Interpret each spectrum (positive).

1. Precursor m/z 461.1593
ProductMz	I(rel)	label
82.9947	3
84.0454	4	C4H6NO+
93.0709	3
122.0286	41
130.0514	19
140.0700	12	C7H10NO2+
147.0779	6
149.0598	26	C9H9O2+
167.0704	65	C9H11O3+
168.0757	5
181.0861	59	C10H13O3+
182.0909	5
182.7931	3
187.1097	6
211.0967	100	C11H15O4+
212.1031	16	C11H16O4+•
251.0458	6
251.0740	72	C13H15O3S+
252.0746	6
-> Composition C19H29N2O9S+; not identified further. Likely class: Carboxylic acids and derivatives. Retention 1.3 min.

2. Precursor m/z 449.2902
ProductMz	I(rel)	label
85.0292	3	C4H5O2+
86.0965	49	C5H12N+
87.1004	3
116.0715	3	C5H10NO2+
120.0808	53	C8H10N+
121.0850	3
130.0864	16	C6H12NO2+
136.0775	9
147.0456	3
172.1081	31	C7H14N3O2+
173.0945	6	C10H11N3+•
181.0516	5
189.1366	5
190.0975	17	C10H12N3O+
233.1651	23	C14H21N2O+
234.1718	3
261.1620	5
287.0547	40
288.0628	8
319.1764	15	C16H23N4O3+
320.1837	3
449.2877	100	C22H37N6O4+ precursor
-> Ion C22H37N6O4+, likely [M+H]+ of C22H36N6O4; structure open. Likely class: Polypeptides. Retention 1.9 min.

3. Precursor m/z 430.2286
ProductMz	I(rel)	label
81.0341	3
85.0286	100	C4H5O2+
86.0327	5
86.0966	8
91.0389	8	C3H7O3+
97.0285	23	C5H5O2+
99.0451	4	C5H7O2+
109.0284	8	C6H5O2+
127.0390	42	C6H7O3+
145.0497	78	C6H9O4+
146.0531	6
163.0602	17	C6H11O5+
-> Ion C17H36NO11+, likely [M+NH4]+ of C17H32O11; structure open. Likely class: Fatty Acyls. Retention 1.7 min.
Possible structures for C17H32O11 [M+NH4]+ (probability): CCCCCOC1OC(CO)C(OC2OC(CO)C(O)C(O)C2O)C(O)C1O: 7% | CCCC(C)OC1OC(COC2OC(CO)C(O)C(O)C2O)C(O)C(O)C1O: 4% | Isopentyl gentiobioside, CC(C)CCOC1OC(COC2OC(CO)C(O)C(O)C2O)C(O)C(O)C1O: 3% | something else: 86%

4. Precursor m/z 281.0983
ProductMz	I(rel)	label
81.0707	5	C6H9+
83.0865	4	C6H11+
86.0973	3
88.0401	4	C3H6NO2+
95.0864	5
97.1012	7
109.1023	3
120.0657	10	C4H10NO3+
120.0808	17
136.0618	100	C5H6N5+
137.0667	4
147.1187	3
162.0411	69	C6H4N5O+
163.0463	4
166.0866	10
174.9707	4
175.0892	3
200.0736	4
235.1108	3
245.2309	3
263.2408	3
281.0988	7	C10H13N6O4+ precursor
-> Ion C10H13N6O4+, likely [M+H]+ of C10H12N6O4; structure open. Retention 1.1 min.
Possible structures for C10H12N6O4 [M+H]+ (probability): 3-hydroxy-2-(7H-purin-6-ylcarbamoylamino)butanoic acid, CC(O)C(NC(=O)Nc1ncnc2nc[nH]c12)C(=O)O: 47% | something else: 53%

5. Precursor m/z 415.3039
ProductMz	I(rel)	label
84.0815	2	C5H10N+
85.0960	2
86.0966	52	C5H12N+
87.1004	2
115.0880	7
127.0395	3	C6H7O3+
129.1032	2
130.0881	11
143.0829	4
156.1152	9
161.0944	7	C9H11N3+•
163.0408	4
165.0576	2
170.0939	2
172.1085	20	C7H14N3O2+
173.1125	2
189.1373	3
199.1806	20	C11H23N2O+
227.1784	7
274.1783	2	C12H24N3O4+
285.1966	10
415.3033	100	C19H39N6O4+ precursor
-> Ion C19H39N6O4+, likely [M+H]+ of C19H38N6O4; structure open. Likely class: Polypeptides. Retention 1.6 min.

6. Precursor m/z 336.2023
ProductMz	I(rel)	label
112.0881	4
115.0877	4	C5H11N2O+
116.0719	5
120.0809	81	C8H10N+
121.0841	9
130.0865	23	C6H12NO2+
136.0774	3
146.0603	7	C9H8NO+
172.1082	46	C7H14N3O2+
173.1138	3
174.0565	2
189.1373	4
190.0975	29	C10H12N3O+
191.0759	3
191.1036	3
245.1516	2
277.1568	2
287.1534	3
319.1763	10	C16H23N4O3+ loss of NH3
336.2028	100	C16H26N5O3+ precursor
-> Ion C16H26N5O3+, likely [M+H]+ of C16H25N5O3; structure open. Likely class: Carboxylic acids and derivatives. Retention 1.1 min.
Possible structures for C16H25N5O3 [M+H]+ (probability): COC(=O)C(CCCNC(=N)N)NC(=O)C(N)Cc1ccccc1 (in silico): 9% | N=C(N)NCCCCC(NC(=O)C(N)Cc1ccccc1)C(=O)O (in silico): 4% | something else: 87%

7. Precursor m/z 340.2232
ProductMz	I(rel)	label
85.0293	7	C4H5O2+
86.0965	78	C5H12N+
97.1022	14	C7H13+
98.0611	10	C5H8NO+
116.0707	37	C5H10NO2+
126.0566	9
130.0863	60	C6H12NO2+
143.1068	38	C8H15O2+
145.0285	15	C9H5O2+
146.0339	7
177.0546	44	C10H9O3+
178.0582	29
183.1491	56	C10H19N2O+
184.1555	8
199.1806	20	C11H23N2O+
211.1440	51	C11H19N2O2+
212.1504	8
227.1393	100	C11H19N2O3+
227.1791	8
228.1426	13
296.1625	16	C14H22N3O4+ loss of C3H8
340.2261	12	C17H30N3O4+ precursor
-> Ion C17H30N3O4+, likely [M+H]+ of C17H29N3O4; structure open. Retention 2.0 min.
Possible structures for C17H29N3O4 [M+H]+ (probability): COC(=O)C1CCCN1C(=O)C1CCCN1C(=O)C(N)CC(C)C (in silico): 11% | something else: 89%

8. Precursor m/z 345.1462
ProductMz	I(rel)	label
84.0451	3	C4H6NO+
86.0966	11	C5H12N+
91.0551	5	C7H7+
102.0916	6	C5H12NO+
119.0493	7	C8H7O+
132.0459	3
136.0759	100	C8H10NO+
137.0792	9
144.0655	13
157.1341	6
161.0923	17
164.0345	6
165.0568	3
182.0839	5
203.1412	3
259.1223	4
302.1288	4
-> Tentative: Tyr-Tyr (C18H20N2O5, [M+H]+), c1cc(O)ccc1CC(N)C(=O)NC(Cc1ccc(O)cc1)C(=O)O, or a close isomer. Belongs to Organic acids and derivatives / Carboxylic acids and derivatives. Retention 1.1 min.

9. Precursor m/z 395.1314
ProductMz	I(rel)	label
105.0699	12	C8H9+
120.0809	3
133.0648	22	C9H9O+
161.0597	91	C10H9O2+
162.0634	12
169.0477	4
184.0494	35	C10H9NaO2+•
185.0421	100	C6H10NaO5+
185.0570	16	C10H10NaO2+
186.0454	6
193.0859	33	C11H13O3+
194.0894	5
201.0369	5	C6H10NaO6+
203.0526	30	C6H12NaO6+
207.1128	3
215.0679	93	C11H12NaO3+
216.0274	3
216.0715	14
217.0860	3
231.0475	41	C7H12NaO7+
379.0883	5
395.1304	67	C17H24NaO9+ precursor
-> Ion C17H24NaO9+, likely [M+Na]+ of C17H24O9; structure open. Retention 2.0 min.
Possible structures for C17H24O9 [M+Na]+ (probability): Isosyringin, COc1cc(C=CCOC2OC(CO)C(O)C(O)C2O)cc(OC)c1O: 44% | Syringin, COc1cc(C=CCO)cc(OC)c1OC1OC(CO)C(O)C(O)C1O: 5% | something else: 51%

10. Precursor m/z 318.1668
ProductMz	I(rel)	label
85.0293	4
86.0966	62	C5H12N+
87.1004	2
88.0398	5	C3H6NO2+
104.0539	2
116.0714	6	C5H10NO2+
120.1058	2
127.0875	2
132.1035	7
134.0825	7
141.1040	7
156.1035	6
157.1358	11
183.1158	10
184.0991	3
185.1312	7
187.1104	9
201.1234	100	C9H17N2O3+
202.1266	13
217.1408	3
229.1221	12	C13H15N3O+•
279.0858	2
-> Ion C13H24N3O6+, likely [M+H]+ of C13H23N3O6; structure open. Likely class: Polypeptides. Retention 1.2 min.
Possible structures for C13H23N3O6 [M+H]+ (probability): Asp-Leu-Ala, CC(C)CC(NC(=O)C(N)CC(=O)O)C(=O)NC(C)C(=O)O: 12% | Asp-Ile-Ala, CCC(C)C(NC(=O)C(N)CC(=O)O)C(=O)NC(C)C(=O)O: 7% | something else: 81%

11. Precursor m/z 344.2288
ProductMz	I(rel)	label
86.0965	74
87.0449	3
89.0598	100	C4H9O2+
90.0631	5
104.0705	5
116.0707	6
130.0863	5
133.0860	78	C6H13O3+
134.0908	6
143.1177	4
177.1122	20	C8H17O4+
185.1649	5
186.1237	6
187.1078	6
201.1234	5
217.1553	6
221.1417	3
239.1489	4
242.1500	5
283.1792	3
327.2011	37	C14H31O8+ loss of NH3
328.2039	7
-> Composition C14H34NO8+; not identified further. Likely class: Organooxygen compounds. Retention 1.8 min.

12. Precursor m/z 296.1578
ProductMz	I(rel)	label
81.0701	10	C6H9+
83.0857	8	C6H11+
86.0966	14	C5H12N+
93.0709	4	C7H9+
95.0856	9	C7H11+
97.0659	3	C6H9O+
97.1013	8	C7H13+
107.0866	3	C8H11+
109.1014	5	C8H13+
111.1182	3
121.1013	5	C9H13+
123.1182	4
133.1028	3
135.1171	6	C10H15+
136.0620	53
149.1346	4
232.9279	10
245.2275	5
247.2457	4
250.9382	9
263.2411	3
296.1577	100	C12H23N3NaO4+ precursor
-> Ion C12H23N3NaO4+, likely [M+Na]+ of C12H23N3O4; structure open. Likely class: Carboxylic acids and derivatives. Another ion of the same compound would help confirm this. Retention 1.1 min.

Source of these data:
Organism: Zea mays with Bacillus subtilis
MS platform: Q-Exactive
Preparation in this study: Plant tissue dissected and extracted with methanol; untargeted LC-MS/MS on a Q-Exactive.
Extract: methanol
Treatment: Bacillus subtilis inoculation
Material: corn plant tissue
Data set: Corn-Bacillus Interaction V
Accession: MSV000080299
